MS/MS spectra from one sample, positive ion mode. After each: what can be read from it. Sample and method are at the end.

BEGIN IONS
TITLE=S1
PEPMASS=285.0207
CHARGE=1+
92.0498 9 C6H6N+
108.0442 14 C6H6NO+
156.0112 100 C6H6NO2S+
157.0141 7
283.1499 6
285.0203 60 C10H10ClN4O2S+ precursor
END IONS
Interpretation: Level 2: Sulfachloropyridazine | C10H9ClN4O2S | [M+H]+ | Nc1ccc(S(=O)(=O)Nc2ccc(Cl)nn2)cc1 The isomer Sulfaclozine (Nc1ccc(S(=O)(=O)Nc2cncc(Cl)n2)cc1) fits about as well. Compound class: Benzenoids / Benzene and substituted derivatives. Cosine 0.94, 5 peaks. RT 2.6 min.

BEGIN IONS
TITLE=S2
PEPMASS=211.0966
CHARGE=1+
123.0435 32 C7H7O2+ loss of C4H8O2
124.0472 4
149.0588 33
150.0617 4
165.0913 22 C10H13O2+ loss of CH2O2
193.0859 100 C11H13O3+ loss of H2O
194.0902 9
211.0954 23 C11H15O4+ precursor
END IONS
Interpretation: Level 3: related to the [M+H]+ ion of 4-Hydroxyphenyllactic acid, CC(O)(C(=O)O)c1ccc(O)cc1, with +C2H4 (+28.0313 Da). So [M+H]+ of C11H14O4. The formula is firmer than the structure. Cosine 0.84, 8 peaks. RT 2.6 min.

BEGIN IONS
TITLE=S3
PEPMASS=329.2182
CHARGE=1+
95.0868 2
114.1038 1
116.0702 3 C5H10NO2+
137.0966 2 C9H13O+
149.0597 3
155.1067 14 C9H15O2+
156.1105 1
158.0919 3 C6H12N3O2+
175.1188 9 C6H15N4O2+
294.1781 2
311.2090 1
312.1908 2 C15H26N3O4+ loss of NH3
327.1788 1
329.2184 100 C15H29N4O4+ precursor
END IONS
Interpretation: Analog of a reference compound (CCCC=CC(=O)NC(CCCNC(=N)N)C(=O)O); mass difference +58.0419, +C3H6O. So [M+H]+ of C15H28N4O4. The formula is firmer than the structure. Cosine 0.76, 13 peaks. RT 2.7 min.

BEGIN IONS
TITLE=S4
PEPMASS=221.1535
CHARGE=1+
110.0789 11
115.0746 29 C6H11O2+
119.0849 75 C9H11+
121.1026 16
132.0922 9
159.1160 100 C12H15+ loss of C2H6O2
160.1192 9
161.1329 22 C12H17+ loss of C2H4O2
162.1389 9
175.1457 26
203.1384 38
210.0799 11
211.0126 8
215.0251 16
END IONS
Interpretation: Ion formula C14H21O2+; adduct and structure open. RT 2.7 min.

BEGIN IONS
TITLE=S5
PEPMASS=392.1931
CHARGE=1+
160.0628 6
172.0613 7 C8H6N5+
189.0647 4
260.1505 100 C13H18N5O+
261.1523 12
392.1935 41 C18H26N5O5+ precursor
END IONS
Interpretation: Ion C18H26N5O5+, likely [M+H]+ of C18H25N5O5; structure open. RT 2.8 min.
Structure candidates for C18H25N5O5 [M+H]+, most likely first: CCCCCC(O)c1cnc2c3ncn(C4OC(CO)C(O)C4O)c3ncn12 (in silico) 0.19 | CCCCCC(O)C#Cc1nc(N)c2ncn(C3OC(CO)C(O)C3O)c2n1 0.12 | other 0.69

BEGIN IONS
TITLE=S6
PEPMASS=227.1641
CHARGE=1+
99.0442 10 C5H7O2+
109.1014 47 C8H13+
123.0800 21 C8H11O+
127.0762 16
127.1124 61 C8H15O+
133.1053 18
137.0937 12
141.0876 10
149.0605 10
149.1323 15 C11H17+ loss of C2H6O3
151.1126 47
169.1239 23
209.1536 100 C13H21O2+ loss of H2O
227.1662 45 C13H23O3+ precursor
END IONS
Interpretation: Ion C13H23O3+, likely [M+H]+ of C13H22O3; structure open. RT 2.8 min.

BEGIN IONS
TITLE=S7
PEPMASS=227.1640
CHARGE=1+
99.0807 9 C6H11O+
109.1010 57 C8H13+
123.0808 20 C8H11O+
125.0960 10 C8H13O+
127.1119 100 C8H15O+
133.1004 10 C10H13+ loss of C3H10O3
149.1306 17
151.1113 35 C10H15O+ loss of C3H8O2
167.1423 18 C11H19O+ loss of C2H4O2
169.1239 16
191.1424 24 C13H19O+ loss of 2 H2O
209.1527 93 C13H21O2+ loss of H2O
210.1550 14
227.1644 56 C13H23O3+ precursor
END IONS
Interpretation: Ion C13H23O3+, likely [M+H]+ of C13H22O3; structure open. RT 2.8 min.
Structure candidates for C13H22O3 [M+H]+, most likely first: 6,6-dimethyl-2,5,10-undecanetrione, CC(=O)CCCC(C)(C)C(=O)CCC(C)=O 0.19 | other 0.81

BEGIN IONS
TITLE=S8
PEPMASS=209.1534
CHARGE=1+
81.0707 9
99.0774 12
121.1006 12 C9H13+ loss of C4H8O2
123.0792 19 C8H11O+ loss of C5H10O
123.1151 8
127.1106 23 C8H15O+ loss of C5H6O
133.1012 8 C10H13+ loss of C3H8O2
149.0568 26
149.1330 11 C11H17+ loss of C2H4O2
151.1117 55 C10H15O+ loss of C3H6O
173.1327 9 C13H17+ loss of 2 H2O
179.0025 8
191.1414 13
209.1532 100 C13H21O2+ precursor
END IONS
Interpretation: Ion formula C13H21O2+; adduct and structure open. RT 2.8 min.
Structure candidates for C13H20O2 [M+H]+, most likely first: CC(=O)C=CC12OC1(C)CCCC2(C)C 0.47 | hydroxy-beta-ionone, CC(=O)C=CC1=C(C)CC(O)CC1(C)C 0.04 | C=C(C)C1CCC(C)(O)C1C=CC(C)=O 0.03 | other 0.46

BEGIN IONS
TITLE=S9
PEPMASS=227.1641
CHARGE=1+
99.0433 12 C5H7O2+
99.0799 9 C6H11O+
109.1007 28 C8H13+
123.0796 23 C8H11O+
125.0956 22 C8H13O+
127.1110 54 C8H15O+
149.1322 10 C11H17+ loss of C2H6O3
151.1115 32 C10H15O+ loss of C3H8O2
169.1217 12 C10H17O2+ loss of C3H6O
173.1302 10
191.1429 21 C13H19O+ loss of 2 H2O
209.1536 100 C13H21O2+ loss of H2O
210.1567 11
227.1635 58 C13H23O3+ precursor
END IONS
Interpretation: Ion C13H23O3+, likely [M+H]+ of C13H22O3; structure open. RT 2.8 min.
Structure candidates for C13H22O3 [M+H]+, most likely first: 6,6-dimethyl-2,5,10-undecanetrione, CC(=O)CCCC(C)(C)C(=O)CCC(C)=O 0.19 | other 0.81

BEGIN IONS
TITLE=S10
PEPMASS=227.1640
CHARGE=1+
99.0436 9 C5H7O2+
99.0803 13 C6H11O+
109.1022 27
121.0993 12
123.0812 26 C8H11O+
125.0949 22 C8H13O+
127.1115 63 C8H15O+
149.1337 17
151.1107 36 C10H15O+ loss of C3H8O2
167.1439 11
173.1300 14
191.1422 28 C13H19O+ loss of 2 H2O
209.1527 100 C13H21O2+ loss of H2O
227.1637 65 C13H23O3+ precursor
END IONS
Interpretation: Ion C13H23O3+, likely [M+H]+ of C13H22O3; structure open. RT 2.8 min.

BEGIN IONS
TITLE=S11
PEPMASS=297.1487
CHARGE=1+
93.0711 6
97.0668 7
107.0494 35 C7H7O+
126.0494 6
133.0652 100 C9H9O+
134.0669 11
165.0881 10
177.0915 17 C11H13O2+
191.1062 23 C12H15O2+
223.1116 6 C16H15O+ loss of C3H6O2
261.1130 6
261.1502 12
279.1683 7
297.1524 26
END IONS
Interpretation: Ion formula C19H21O3+; adduct and structure open. RT 3.1 min.

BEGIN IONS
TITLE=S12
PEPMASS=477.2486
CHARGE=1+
99.0437 17 C5H7O2+
171.1164 7 C13H15+
227.1786 5 C17H23+
247.1356 7
267.1596 5 C15H23O4+
273.1831 7
361.2000 17 C21H29O5+
371.2202 8 C23H31O4+
399.2155 8 C24H31O5+ loss of C2H6O3
417.2278 13 C24H33O6+ loss of C2H4O2
441.2270 5 C26H33O6+ loss of 2 H2O
459.2369 84 C26H35O7+ loss of H2O
460.2403 25
477.2487 100 C26H37O8+ precursor
END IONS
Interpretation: Ion C26H37O8+, likely [M+H]+ of C26H36O8; structure open. RT 3.2 min.

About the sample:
Organism: Homo sapiens
Instrument: maXis
Material: feces
Project: Danone fermentation study
